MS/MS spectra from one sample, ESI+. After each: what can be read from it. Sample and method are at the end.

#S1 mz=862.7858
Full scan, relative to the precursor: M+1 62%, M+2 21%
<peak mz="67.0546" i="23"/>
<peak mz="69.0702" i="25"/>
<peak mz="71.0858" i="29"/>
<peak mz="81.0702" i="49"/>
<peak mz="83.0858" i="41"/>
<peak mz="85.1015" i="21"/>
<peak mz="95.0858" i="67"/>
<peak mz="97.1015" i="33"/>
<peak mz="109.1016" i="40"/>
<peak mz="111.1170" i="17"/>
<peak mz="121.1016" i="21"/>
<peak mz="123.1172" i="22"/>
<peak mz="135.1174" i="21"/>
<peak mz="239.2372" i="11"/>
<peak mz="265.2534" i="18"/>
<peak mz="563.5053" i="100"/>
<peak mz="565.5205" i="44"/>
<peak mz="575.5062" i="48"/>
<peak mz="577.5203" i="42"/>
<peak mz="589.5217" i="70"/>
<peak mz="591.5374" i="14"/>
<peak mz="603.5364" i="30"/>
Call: Lipid: TG 51:2 (C54H100O6, [M+NH4]+). Sum composition; the individual chains are not resolved. RT = 1257 s Energy setting: 27.5.
Peaks: 67.0546 C5H7+ | 69.0702 C5H9+ | 71.0858 C5H11+ | 81.0702 C6H9+ | 83.0858 C6H11+ | 85.1015 C6H13+ | 95.0858 C7H11+ | 97.1015 C7H13+ | 109.1016 C8H13+ | 111.1170 C8H15+ | 121.1016 C9H13+ | 123.1172 C9H15+ | 135.1174 C10H15+ | 239.2372 C16H31O+ | 265.2534 C18H33O+ | 563.5053 C36H67O4+ | 565.5205 C36H69O4+ | 575.5062 C37H67O4+ | 577.5203 C37H69O4+ | 589.5217 C38H69O4+ | 591.5374 C38H71O4+ | 603.5364 C39H71O4+

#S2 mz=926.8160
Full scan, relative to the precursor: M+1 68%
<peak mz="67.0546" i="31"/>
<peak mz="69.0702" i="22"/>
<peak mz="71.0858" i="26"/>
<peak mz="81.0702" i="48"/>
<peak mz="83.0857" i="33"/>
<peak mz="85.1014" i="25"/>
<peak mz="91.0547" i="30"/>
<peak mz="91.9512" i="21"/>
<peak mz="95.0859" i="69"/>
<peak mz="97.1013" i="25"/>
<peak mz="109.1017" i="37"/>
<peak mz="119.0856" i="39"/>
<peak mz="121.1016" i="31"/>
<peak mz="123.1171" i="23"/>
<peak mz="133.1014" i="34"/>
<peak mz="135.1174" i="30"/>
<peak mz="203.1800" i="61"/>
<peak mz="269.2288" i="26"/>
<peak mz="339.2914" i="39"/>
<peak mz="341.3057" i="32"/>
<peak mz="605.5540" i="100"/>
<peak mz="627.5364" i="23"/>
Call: triacylglycerol; TG 56:5; C59H104O6; [M+NH4]+. RT = 1265 s Energy setting: 27.5.
Peaks: 67.0546 C5H7+ | 69.0702 C5H9+ | 71.0858 C5H11+ | 81.0702 C6H9+ | 83.0857 C6H11+ | 85.1014 C6H13+ | 91.0547 C7H7+ | 95.0859 C7H11+ | 97.1013 C7H13+ | 109.1017 C8H13+ | 119.0856 C9H11+ | 121.1016 C9H13+ | 123.1171 C9H15+ | 133.1014 C10H13+ | 135.1174 C10H15+ | 203.1800 C15H23+ | 269.2288 C20H29+ | 339.2914 C21H39O3+ | 341.3057 C21H41O3+ | 605.5540 C39H73O4+ | 627.5364 C41H71O4+

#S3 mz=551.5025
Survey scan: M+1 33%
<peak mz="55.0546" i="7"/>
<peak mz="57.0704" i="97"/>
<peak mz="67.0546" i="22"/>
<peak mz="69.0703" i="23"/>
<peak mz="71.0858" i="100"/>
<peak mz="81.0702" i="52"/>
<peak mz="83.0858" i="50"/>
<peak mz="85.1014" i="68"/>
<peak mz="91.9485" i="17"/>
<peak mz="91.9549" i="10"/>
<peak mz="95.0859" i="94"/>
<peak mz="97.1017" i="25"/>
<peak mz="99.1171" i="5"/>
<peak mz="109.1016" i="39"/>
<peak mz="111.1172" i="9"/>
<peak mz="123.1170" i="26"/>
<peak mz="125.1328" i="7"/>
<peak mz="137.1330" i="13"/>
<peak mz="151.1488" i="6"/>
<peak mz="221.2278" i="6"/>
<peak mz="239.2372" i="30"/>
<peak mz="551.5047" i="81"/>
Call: Ion formula C35H67O4+; adduct and structure open. Likely class: Glycerolipids. Estimated probability 1.00. RT = 1249 s Energy setting: 27.5.
Peaks: 55.0546 C4H7+ | 57.0704 C4H9+ | 67.0546 C5H7+ | 69.0703 C5H9+ | 71.0858 C5H11+ | 81.0702 C6H9+ | 83.0858 C6H11+ | 85.1014 C6H13+ | 95.0859 C7H11+ | 97.1017 C7H13+ | 99.1171 C7H15+ | 109.1016 C8H13+ | 111.1172 C8H15+ | 123.1170 C9H15+ | 125.1328 C9H17+ | 137.1330 C10H17+ | 151.1488 C11H19+ | 221.2278 C16H29+ | 239.2372 C16H31O+ | 551.5047 C35H67O4+ precursor

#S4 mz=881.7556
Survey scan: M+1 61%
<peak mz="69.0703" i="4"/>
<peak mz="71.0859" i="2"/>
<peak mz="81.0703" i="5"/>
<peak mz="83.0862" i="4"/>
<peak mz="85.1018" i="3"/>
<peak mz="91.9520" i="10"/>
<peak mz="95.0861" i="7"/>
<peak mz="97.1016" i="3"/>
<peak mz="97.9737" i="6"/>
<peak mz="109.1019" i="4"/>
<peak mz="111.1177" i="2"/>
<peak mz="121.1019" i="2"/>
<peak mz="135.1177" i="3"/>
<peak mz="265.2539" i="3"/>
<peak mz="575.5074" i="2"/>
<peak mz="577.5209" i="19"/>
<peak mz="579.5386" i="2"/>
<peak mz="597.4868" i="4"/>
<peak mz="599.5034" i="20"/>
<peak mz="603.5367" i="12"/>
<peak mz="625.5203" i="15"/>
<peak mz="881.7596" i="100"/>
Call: Likely formula C55H102O6 ([M+Na]+, ion C55H102NaO6+). Likely class: Glycerolipids. Estimated probability 0.91. RT = 1270 s Energy setting: 27.5.
Peaks: 69.0703 C5H9+ | 71.0859 C5H11+ | 81.0703 C6H9+ | 83.0862 C6H11+ | 85.1018 C6H13+ | 95.0861 C7H11+ | 97.1016 C7H13+ | 109.1019 C8H13+ | 111.1177 C8H15+ | 121.1019 C9H13+ | 135.1177 C10H15+ | 265.2539 C18H33O+ | 597.4868 C37H66NaO4+ | 625.5203 C39H70NaO4+ | 881.7596 C55H102NaO6+ precursor

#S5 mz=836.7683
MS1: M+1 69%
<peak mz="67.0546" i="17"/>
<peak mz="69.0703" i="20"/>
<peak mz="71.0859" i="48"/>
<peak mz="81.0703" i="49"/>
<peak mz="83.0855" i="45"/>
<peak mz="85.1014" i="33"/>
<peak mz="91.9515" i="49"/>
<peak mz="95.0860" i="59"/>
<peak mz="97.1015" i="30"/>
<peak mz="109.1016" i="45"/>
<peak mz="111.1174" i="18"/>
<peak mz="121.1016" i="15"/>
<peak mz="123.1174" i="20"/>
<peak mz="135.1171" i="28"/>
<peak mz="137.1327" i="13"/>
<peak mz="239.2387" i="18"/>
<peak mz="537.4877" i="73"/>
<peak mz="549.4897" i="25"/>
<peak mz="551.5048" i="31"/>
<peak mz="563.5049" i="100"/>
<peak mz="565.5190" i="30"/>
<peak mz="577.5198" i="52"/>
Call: [M+NH4]+ of TG 49:1, C52H98O6 (rule-based lipid annotation). Sum composition; the individual chains are not resolved. RT = 1262 s Energy setting: 27.5.
Peaks: 67.0546 C5H7+ | 69.0703 C5H9+ | 71.0859 C5H11+ | 81.0703 C6H9+ | 83.0855 C6H11+ | 85.1014 C6H13+ | 95.0860 C7H11+ | 97.1015 C7H13+ | 109.1016 C8H13+ | 111.1174 C8H15+ | 121.1016 C9H13+ | 123.1174 C9H15+ | 135.1171 C10H15+ | 137.1327 C10H17+ | 239.2387 C16H31O+ | 537.4877 C34H65O4+ | 549.4897 C35H65O4+ | 551.5048 C35H67O4+ | 563.5049 C36H67O4+ | 565.5190 C36H69O4+ | 577.5198 C37H69O4+

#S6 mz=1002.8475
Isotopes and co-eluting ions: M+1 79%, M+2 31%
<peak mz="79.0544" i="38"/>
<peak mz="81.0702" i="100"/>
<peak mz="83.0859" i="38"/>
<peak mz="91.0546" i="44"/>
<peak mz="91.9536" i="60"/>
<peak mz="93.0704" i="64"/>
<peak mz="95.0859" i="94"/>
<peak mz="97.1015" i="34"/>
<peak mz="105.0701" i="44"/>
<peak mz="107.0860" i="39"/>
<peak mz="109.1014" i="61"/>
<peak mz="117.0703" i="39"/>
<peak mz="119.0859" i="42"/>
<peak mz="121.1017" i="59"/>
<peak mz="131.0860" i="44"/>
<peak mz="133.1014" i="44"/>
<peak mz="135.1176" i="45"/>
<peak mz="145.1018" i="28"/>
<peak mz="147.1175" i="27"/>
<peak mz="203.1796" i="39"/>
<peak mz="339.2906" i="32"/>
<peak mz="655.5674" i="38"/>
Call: Likely formula C65H108O6 ([M+NH4]+, ion C65H112NO6+). Likely class: Glycerolipids. Estimated probability 0.98. RT = 1254 s Energy setting: 27.5.
Peaks: 79.0544 C6H7+ | 81.0702 C6H9+ | 83.0859 C6H11+ | 91.0546 C7H7+ | 93.0704 C7H9+ | 95.0859 C7H11+ | 97.1015 C7H13+ | 105.0701 C8H9+ | 107.0860 C8H11+ | 109.1014 C8H13+ | 117.0703 C9H9+ | 119.0859 C9H11+ | 121.1017 C9H13+ | 131.0860 C10H11+ | 133.1014 C10H13+ | 135.1176 C10H15+ | 145.1018 C11H13+ | 147.1175 C11H15+ | 203.1796 C15H23+ | 339.2906 C21H39O3+ | 655.5674 C43H75O4+

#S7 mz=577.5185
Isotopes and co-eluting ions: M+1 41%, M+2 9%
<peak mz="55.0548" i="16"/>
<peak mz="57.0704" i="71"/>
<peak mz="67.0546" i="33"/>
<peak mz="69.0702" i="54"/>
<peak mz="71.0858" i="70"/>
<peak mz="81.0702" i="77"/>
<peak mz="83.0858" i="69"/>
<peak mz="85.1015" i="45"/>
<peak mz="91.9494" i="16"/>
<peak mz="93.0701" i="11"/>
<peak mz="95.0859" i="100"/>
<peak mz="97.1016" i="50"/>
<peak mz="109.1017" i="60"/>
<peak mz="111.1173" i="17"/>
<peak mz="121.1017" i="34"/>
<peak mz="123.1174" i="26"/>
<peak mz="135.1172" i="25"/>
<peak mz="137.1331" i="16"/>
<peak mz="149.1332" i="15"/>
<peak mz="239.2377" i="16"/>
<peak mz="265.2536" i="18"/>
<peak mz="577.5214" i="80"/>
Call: Ion formula C37H69O4+; adduct and structure open. Likely class: Glycerolipids. Estimated probability 1.00. RT = 1267 s Energy setting: 27.5.
Peaks: 55.0548 C4H7+ | 57.0704 C4H9+ | 67.0546 C5H7+ | 69.0702 C5H9+ | 71.0858 C5H11+ | 81.0702 C6H9+ | 83.0858 C6H11+ | 85.1015 C6H13+ | 93.0701 C7H9+ | 95.0859 C7H11+ | 97.1016 C7H13+ | 109.1017 C8H13+ | 111.1173 C8H15+ | 121.1017 C9H13+ | 123.1174 C9H15+ | 135.1172 C10H15+ | 137.1331 C10H17+ | 149.1332 C11H17+ | 239.2377 C16H31O+ | 265.2536 C18H33O+ | 577.5214 C37H69O4+ precursor

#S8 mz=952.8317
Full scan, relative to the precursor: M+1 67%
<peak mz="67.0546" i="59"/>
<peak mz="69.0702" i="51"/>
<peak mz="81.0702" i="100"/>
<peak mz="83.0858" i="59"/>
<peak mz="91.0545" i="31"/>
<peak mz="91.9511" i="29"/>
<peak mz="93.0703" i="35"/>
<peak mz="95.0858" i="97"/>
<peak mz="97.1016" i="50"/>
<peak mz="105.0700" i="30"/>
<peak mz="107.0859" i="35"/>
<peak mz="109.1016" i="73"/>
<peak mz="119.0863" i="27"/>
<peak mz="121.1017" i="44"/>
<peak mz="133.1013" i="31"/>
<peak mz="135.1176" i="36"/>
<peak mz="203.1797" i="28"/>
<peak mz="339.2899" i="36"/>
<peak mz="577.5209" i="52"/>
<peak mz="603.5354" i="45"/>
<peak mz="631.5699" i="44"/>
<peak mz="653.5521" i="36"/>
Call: Level 3: TG 58:6 | C61H106O6 | [M+NH4]+. RT = 1262 s Energy setting: 27.5.
Peaks: 67.0546 C5H7+ | 69.0702 C5H9+ | 81.0702 C6H9+ | 83.0858 C6H11+ | 91.0545 C7H7+ | 93.0703 C7H9+ | 95.0858 C7H11+ | 97.1016 C7H13+ | 105.0700 C8H9+ | 107.0859 C8H11+ | 109.1016 C8H13+ | 119.0863 C9H11+ | 121.1017 C9H13+ | 133.1013 C10H13+ | 135.1176 C10H15+ | 203.1797 C15H23+ | 339.2899 C21H39O3+ | 577.5209 C37H69O4+ | 603.5354 C39H71O4+ | 631.5699 C41H75O4+ | 653.5521 C43H73O4+

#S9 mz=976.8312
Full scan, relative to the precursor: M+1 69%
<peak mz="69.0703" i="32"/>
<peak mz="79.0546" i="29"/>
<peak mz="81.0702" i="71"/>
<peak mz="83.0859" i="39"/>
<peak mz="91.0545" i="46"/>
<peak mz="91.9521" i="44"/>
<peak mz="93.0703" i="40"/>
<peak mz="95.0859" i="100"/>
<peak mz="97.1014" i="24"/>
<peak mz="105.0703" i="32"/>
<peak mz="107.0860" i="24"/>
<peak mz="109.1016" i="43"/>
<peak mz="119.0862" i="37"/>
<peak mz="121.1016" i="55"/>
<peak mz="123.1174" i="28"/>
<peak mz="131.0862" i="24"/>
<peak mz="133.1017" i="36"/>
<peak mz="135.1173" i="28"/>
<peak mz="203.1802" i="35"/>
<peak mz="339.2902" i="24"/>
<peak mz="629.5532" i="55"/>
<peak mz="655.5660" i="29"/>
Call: Lipid: TG 60:8 (C63H106O6, [M+NH4]+). Sum composition; the individual chains are not resolved. RT = 1254 s Energy setting: 27.5.
Peaks: 69.0703 C5H9+ | 79.0546 C6H7+ | 81.0702 C6H9+ | 83.0859 C6H11+ | 91.0545 C7H7+ | 93.0703 C7H9+ | 95.0859 C7H11+ | 97.1014 C7H13+ | 105.0703 C8H9+ | 107.0860 C8H11+ | 109.1016 C8H13+ | 119.0862 C9H11+ | 121.1016 C9H13+ | 123.1174 C9H15+ | 131.0862 C10H11+ | 133.1017 C10H13+ | 135.1173 C10H15+ | 203.1802 C15H23+ | 339.2902 C21H39O3+ | 629.5532 C41H73O4+ | 655.5660 C43H75O4+

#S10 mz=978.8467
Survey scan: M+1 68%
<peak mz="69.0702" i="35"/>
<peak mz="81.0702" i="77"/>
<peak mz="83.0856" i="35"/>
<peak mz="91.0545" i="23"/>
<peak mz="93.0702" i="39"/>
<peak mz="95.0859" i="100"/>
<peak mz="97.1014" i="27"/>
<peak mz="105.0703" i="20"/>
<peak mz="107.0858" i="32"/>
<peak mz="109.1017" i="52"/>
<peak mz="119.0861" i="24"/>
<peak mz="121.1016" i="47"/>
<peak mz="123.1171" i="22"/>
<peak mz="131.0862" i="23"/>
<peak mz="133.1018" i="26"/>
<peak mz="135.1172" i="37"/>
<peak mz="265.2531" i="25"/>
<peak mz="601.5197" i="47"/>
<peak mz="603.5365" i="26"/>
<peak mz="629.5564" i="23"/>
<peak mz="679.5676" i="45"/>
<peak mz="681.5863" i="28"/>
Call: Level 3: TG 60:7 | C63H108O6 | [M+NH4]+. Sum composition; the individual chains are not resolved. RT = 1256 s Energy setting: 27.5.
Peaks: 69.0702 C5H9+ | 81.0702 C6H9+ | 83.0856 C6H11+ | 91.0545 C7H7+ | 93.0702 C7H9+ | 95.0859 C7H11+ | 97.1014 C7H13+ | 105.0703 C8H9+ | 107.0858 C8H11+ | 109.1017 C8H13+ | 119.0861 C9H11+ | 121.1016 C9H13+ | 123.1171 C9H15+ | 131.0862 C10H11+ | 133.1018 C10H13+ | 135.1172 C10H15+ | 265.2531 C18H33O+ | 601.5197 C39H69O4+ | 603.5365 C39H71O4+ | 629.5564 C41H73O4+ | 679.5676 C45H75O4+ | 681.5863 C45H77O4+

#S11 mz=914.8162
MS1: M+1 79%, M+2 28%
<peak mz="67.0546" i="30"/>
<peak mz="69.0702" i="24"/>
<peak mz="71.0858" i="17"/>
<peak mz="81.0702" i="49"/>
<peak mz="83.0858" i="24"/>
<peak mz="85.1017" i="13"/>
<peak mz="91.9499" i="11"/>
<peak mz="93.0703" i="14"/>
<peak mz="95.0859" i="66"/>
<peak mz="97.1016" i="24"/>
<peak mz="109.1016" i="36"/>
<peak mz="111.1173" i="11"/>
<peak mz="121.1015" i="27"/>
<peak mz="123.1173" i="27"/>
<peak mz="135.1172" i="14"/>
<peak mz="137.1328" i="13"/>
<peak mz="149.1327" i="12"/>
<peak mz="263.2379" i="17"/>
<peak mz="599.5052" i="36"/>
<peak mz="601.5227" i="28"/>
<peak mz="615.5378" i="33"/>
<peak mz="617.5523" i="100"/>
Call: [M+NH4]+ of TG 55:4, C58H104O6 (rule-based lipid annotation). RT = 1262 s Energy setting: 27.5.
Peaks: 67.0546 C5H7+ | 69.0702 C5H9+ | 71.0858 C5H11+ | 81.0702 C6H9+ | 83.0858 C6H11+ | 85.1017 C6H13+ | 93.0703 C7H9+ | 95.0859 C7H11+ | 97.1016 C7H13+ | 109.1016 C8H13+ | 111.1173 C8H15+ | 121.1015 C9H13+ | 123.1173 C9H15+ | 135.1172 C10H15+ | 137.1328 C10H17+ | 149.1327 C11H17+ | 263.2379 C18H31O+ | 599.5052 C39H67O4+ | 601.5227 C39H69O4+ | 615.5378 C40H71O4+ | 617.5523 C40H73O4+

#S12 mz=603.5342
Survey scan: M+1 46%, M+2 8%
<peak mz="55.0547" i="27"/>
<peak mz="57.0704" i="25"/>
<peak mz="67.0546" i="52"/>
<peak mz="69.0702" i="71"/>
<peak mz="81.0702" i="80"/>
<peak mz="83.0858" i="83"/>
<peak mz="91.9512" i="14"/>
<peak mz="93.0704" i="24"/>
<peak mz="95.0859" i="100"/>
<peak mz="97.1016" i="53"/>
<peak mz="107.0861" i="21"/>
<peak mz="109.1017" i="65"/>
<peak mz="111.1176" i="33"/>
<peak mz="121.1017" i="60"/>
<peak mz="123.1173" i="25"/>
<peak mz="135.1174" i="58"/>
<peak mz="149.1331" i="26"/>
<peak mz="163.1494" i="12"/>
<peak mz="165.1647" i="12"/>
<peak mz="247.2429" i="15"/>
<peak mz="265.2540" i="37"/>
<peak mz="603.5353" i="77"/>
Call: Ion formula C39H71O4+; adduct and structure open. Likely class: Glycerolipids. Estimated probability 1.00. RT = 1265 s Energy setting: 27.5.
Peaks: 55.0547 C4H7+ | 57.0704 C4H9+ | 67.0546 C5H7+ | 69.0702 C5H9+ | 81.0702 C6H9+ | 83.0858 C6H11+ | 93.0704 C7H9+ | 95.0859 C7H11+ | 97.1016 C7H13+ | 107.0861 C8H11+ | 109.1017 C8H13+ | 111.1176 C8H15+ | 121.1017 C9H13+ | 123.1173 C9H15+ | 135.1174 C10H15+ | 149.1331 C11H17+ | 163.1494 C12H19+ | 165.1647 C12H21+ | 247.2429 C18H31+ | 265.2540 C18H33O+ | 603.5353 C39H71O4+ precursor

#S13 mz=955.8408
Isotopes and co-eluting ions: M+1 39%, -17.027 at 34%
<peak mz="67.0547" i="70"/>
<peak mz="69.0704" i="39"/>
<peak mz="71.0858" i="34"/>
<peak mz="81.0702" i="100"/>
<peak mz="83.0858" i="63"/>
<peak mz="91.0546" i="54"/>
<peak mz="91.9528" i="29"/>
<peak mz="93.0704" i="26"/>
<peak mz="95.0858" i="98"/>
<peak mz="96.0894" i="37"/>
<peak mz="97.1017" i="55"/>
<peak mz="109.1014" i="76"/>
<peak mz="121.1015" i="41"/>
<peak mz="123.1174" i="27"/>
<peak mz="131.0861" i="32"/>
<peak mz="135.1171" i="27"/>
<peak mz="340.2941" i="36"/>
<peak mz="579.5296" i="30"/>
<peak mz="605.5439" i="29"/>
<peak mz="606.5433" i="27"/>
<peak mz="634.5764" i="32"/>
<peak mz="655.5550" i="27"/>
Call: Ion formula C60H111N2O6+; adduct and structure open. Another ion of the same compound would help confirm this. Estimated probability 0.97. RT = 1262 s Energy setting: 27.5.
Peaks: 67.0547 C5H7+ | 69.0704 C5H9+ | 71.0858 C5H11+ | 81.0702 C6H9+ | 83.0858 C6H11+ | 91.0546 C7H7+ | 93.0704 C7H9+ | 95.0858 C7H11+ | 97.1017 C7H13+ | 109.1014 C8H13+ | 121.1015 C9H13+ | 123.1174 C9H15+ | 131.0861 C10H11+ | 135.1171 C10H15+ | 579.5296 C39H67N2O+ | 605.5439 C34H73N2O6+ | 606.5433 C38H72NO4+ | 634.5764 C40H76NO4+

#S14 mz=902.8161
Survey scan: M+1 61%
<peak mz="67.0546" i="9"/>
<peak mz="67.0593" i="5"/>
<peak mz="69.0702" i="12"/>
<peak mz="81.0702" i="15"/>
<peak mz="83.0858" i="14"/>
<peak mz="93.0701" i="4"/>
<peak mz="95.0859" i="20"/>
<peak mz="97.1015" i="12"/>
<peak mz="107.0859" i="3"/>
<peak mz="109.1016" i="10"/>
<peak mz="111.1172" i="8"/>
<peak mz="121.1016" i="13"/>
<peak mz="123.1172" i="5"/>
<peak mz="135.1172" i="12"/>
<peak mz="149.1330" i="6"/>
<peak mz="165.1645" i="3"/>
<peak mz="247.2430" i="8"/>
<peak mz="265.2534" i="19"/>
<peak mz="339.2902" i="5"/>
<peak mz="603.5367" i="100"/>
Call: Level 3: TG 54:3 | C57H104O6 | [M+NH4]+. Sum composition; the individual chains are not resolved. RT = 1263 s Energy setting: 27.5.
Peaks: 67.0546 C5H7+ | 69.0702 C5H9+ | 81.0702 C6H9+ | 83.0858 C6H11+ | 95.0859 C7H11+ | 97.1015 C7H13+ | 109.1016 C8H13+ | 111.1172 C8H15+ | 121.1016 C9H13+ | 123.1172 C9H15+ | 135.1172 C10H15+ | 149.1330 C11H17+ | 247.2430 C18H31+ | 265.2534 C18H33O+ | 339.2902 C21H39O3+ | 603.5367 C39H71O4+

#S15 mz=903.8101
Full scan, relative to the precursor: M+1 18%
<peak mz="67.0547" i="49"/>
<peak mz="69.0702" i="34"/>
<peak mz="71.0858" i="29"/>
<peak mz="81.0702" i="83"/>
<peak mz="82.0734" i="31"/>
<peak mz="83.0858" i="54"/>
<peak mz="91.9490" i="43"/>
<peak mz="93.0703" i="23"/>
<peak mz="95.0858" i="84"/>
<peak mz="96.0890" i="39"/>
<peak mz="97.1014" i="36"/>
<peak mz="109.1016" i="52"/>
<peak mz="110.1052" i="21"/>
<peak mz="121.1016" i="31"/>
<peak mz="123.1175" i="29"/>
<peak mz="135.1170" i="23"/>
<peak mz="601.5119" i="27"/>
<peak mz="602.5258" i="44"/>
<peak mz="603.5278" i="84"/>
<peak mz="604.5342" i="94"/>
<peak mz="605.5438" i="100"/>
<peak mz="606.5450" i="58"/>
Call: Ion formula C56H107N2O6+; adduct and structure open. Another ion of the same compound would help confirm this. Estimated probability 0.97. RT = 1254 s Energy setting: 27.5.
Peaks: 67.0547 C5H7+ | 69.0702 C5H9+ | 71.0858 C5H11+ | 81.0702 C6H9+ | 83.0858 C6H11+ | 93.0703 C7H9+ | 95.0858 C7H11+ | 97.1014 C7H13+ | 109.1016 C8H13+ | 121.1016 C9H13+ | 123.1175 C9H15+ | 135.1170 C10H15+ | 601.5119 C34H69N2O6+ | 603.5278 C34H71N2O6+ | 604.5342 C38H70NO4+ | 605.5438 C34H73N2O6+ | 606.5450 C38H72NO4+

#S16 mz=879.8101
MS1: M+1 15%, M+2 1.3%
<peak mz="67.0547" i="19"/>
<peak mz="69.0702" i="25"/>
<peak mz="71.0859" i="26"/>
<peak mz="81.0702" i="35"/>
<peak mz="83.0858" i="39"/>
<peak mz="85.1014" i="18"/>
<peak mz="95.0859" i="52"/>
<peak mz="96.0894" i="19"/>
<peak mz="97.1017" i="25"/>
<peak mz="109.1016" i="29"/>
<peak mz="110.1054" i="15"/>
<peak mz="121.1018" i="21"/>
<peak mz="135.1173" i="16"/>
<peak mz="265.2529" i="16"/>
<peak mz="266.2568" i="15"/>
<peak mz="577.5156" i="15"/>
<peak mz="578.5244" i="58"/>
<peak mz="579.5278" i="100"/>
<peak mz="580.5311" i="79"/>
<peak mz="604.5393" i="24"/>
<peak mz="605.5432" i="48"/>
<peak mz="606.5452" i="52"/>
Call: Ion formula C54H107N2O6+; adduct and structure open. Another ion of the same compound would help confirm this. Estimated probability 0.91. RT = 1268 s Energy setting: 27.5.
Peaks: 67.0547 C5H7+ | 69.0702 C5H9+ | 71.0859 C5H11+ | 81.0702 C6H9+ | 83.0858 C6H11+ | 85.1014 C6H13+ | 95.0859 C7H11+ | 97.1017 C7H13+ | 109.1016 C8H13+ | 121.1018 C9H13+ | 135.1173 C10H15+ | 265.2529 C18H33O+ | 577.5156 C32H69N2O6+ | 580.5311 C36H70NO4+ | 605.5432 C34H73N2O6+ | 606.5452 C38H72NO4+

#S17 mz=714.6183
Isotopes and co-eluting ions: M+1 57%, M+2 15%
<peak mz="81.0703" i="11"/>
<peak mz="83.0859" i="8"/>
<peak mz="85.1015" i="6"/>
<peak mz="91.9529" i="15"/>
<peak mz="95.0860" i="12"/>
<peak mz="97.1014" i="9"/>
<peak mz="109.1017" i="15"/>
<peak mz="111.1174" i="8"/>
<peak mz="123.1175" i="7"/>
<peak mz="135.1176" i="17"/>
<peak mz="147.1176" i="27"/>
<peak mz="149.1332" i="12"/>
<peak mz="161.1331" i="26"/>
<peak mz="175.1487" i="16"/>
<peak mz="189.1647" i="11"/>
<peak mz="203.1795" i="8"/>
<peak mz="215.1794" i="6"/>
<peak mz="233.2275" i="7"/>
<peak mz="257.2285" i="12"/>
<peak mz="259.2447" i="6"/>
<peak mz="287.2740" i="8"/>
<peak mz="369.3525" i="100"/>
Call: Level 3: CE 22:6 | C49H76O2 | [M+NH4]+. The chain is known only by its carbons and double bonds. RT = 1267 s Energy setting: 27.5.
Peaks: 81.0703 C6H9+ | 83.0859 C6H11+ | 85.1015 C6H13+ | 95.0860 C7H11+ | 97.1014 C7H13+ | 109.1017 C8H13+ | 111.1174 C8H15+ | 123.1175 C9H15+ | 135.1176 C10H15+ | 147.1176 C11H15+ | 149.1332 C11H17+ | 161.1331 C12H17+ | 175.1487 C13H19+ | 189.1647 C14H21+ | 203.1795 C15H23+ | 215.1794 C16H23+ | 233.2275 C17H29+ | 257.2285 C19H29+ | 259.2447 C19H31+ | 287.2740 C21H35+ | 369.3525 C27H45+

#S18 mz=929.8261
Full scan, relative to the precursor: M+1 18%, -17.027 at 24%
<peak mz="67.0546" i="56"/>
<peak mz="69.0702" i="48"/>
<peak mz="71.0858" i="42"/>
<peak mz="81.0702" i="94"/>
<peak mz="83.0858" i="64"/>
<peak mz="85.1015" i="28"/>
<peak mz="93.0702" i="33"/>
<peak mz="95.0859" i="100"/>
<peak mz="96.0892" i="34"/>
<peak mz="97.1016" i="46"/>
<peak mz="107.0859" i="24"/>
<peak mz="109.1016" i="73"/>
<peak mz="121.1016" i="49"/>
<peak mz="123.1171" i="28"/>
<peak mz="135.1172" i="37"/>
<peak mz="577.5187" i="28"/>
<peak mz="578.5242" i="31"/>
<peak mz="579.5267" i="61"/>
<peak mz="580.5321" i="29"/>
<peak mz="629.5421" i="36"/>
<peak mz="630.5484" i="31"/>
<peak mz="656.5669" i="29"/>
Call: Ion formula C58H109N2O6+; adduct and structure open. Another ion of the same compound would help confirm this. Estimated probability 0.97. RT = 1257 s Energy setting: 27.5.
Peaks: 67.0546 C5H7+ | 69.0702 C5H9+ | 71.0858 C5H11+ | 81.0702 C6H9+ | 83.0858 C6H11+ | 85.1015 C6H13+ | 93.0702 C7H9+ | 95.0859 C7H11+ | 97.1016 C7H13+ | 107.0859 C8H11+ | 109.1016 C8H13+ | 121.1016 C9H13+ | 123.1171 C9H15+ | 135.1172 C10H15+ | 630.5484 C40H72NO4+ | 656.5669 C42H74NO4+

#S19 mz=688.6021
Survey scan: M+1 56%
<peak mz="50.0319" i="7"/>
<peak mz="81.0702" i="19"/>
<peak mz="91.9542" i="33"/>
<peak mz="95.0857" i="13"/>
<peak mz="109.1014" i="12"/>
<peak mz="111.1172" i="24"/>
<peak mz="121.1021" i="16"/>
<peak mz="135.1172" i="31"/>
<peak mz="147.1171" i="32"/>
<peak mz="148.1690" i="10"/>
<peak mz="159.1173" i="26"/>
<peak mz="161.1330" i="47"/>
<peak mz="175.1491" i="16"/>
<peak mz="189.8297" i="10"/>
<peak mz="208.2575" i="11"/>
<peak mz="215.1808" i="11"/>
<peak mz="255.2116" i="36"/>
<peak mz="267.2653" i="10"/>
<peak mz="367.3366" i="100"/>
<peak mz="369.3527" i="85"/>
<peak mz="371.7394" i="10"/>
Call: cholesteryl ester; CE 20:5; C47H74O2; [M+NH4]+. RT = 1260 s Energy setting: 27.5.
Peaks: 81.0702 C6H9+ | 95.0857 C7H11+ | 109.1014 C8H13+ | 111.1172 C8H15+ | 121.1021 C9H13+ | 135.1172 C10H15+ | 147.1171 C11H15+ | 159.1173 C12H15+ | 161.1330 C12H17+ | 175.1491 C13H19+ | 215.1808 C16H23+ | 255.2116 C19H27+ | 367.3366 C27H43+ | 369.3527 C27H45+

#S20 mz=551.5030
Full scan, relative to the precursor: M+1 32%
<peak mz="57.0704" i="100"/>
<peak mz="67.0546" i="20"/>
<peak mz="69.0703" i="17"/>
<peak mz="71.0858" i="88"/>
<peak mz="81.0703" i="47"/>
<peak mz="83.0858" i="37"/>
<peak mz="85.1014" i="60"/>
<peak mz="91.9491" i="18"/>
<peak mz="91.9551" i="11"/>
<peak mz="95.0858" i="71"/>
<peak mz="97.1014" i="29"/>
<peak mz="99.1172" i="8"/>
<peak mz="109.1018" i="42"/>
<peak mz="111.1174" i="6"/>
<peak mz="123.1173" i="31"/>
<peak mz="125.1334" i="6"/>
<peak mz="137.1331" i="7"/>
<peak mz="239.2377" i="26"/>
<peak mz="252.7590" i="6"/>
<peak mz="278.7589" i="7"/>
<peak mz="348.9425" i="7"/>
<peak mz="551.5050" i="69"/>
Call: Ion formula C35H67O4+; adduct and structure open. Likely class: Glycerolipids. Estimated probability 1.00. RT = 1273 s Energy setting: 27.5.
Peaks: 57.0704 C4H9+ | 67.0546 C5H7+ | 69.0703 C5H9+ | 71.0858 C5H11+ | 81.0703 C6H9+ | 83.0858 C6H11+ | 85.1014 C6H13+ | 95.0858 C7H11+ | 97.1014 C7H13+ | 99.1172 C7H15+ | 109.1018 C8H13+ | 111.1174 C8H15+ | 123.1173 C9H15+ | 125.1334 C9H17+ | 137.1331 C10H17+ | 239.2377 C16H31O+ | 551.5050 C35H67O4+ precursor

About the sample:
Source: Mus musculus
MS platform: Thermo Q Exactive Orbitrap
Treatment: vehicle
Medium: high-fat diet
Material: blood plasma
Run details: sample source: Plasma; chromatography: Reversed phase; Thermo Acclaim C30 (150 x 2.1mm,3um); diet: HFD
Title: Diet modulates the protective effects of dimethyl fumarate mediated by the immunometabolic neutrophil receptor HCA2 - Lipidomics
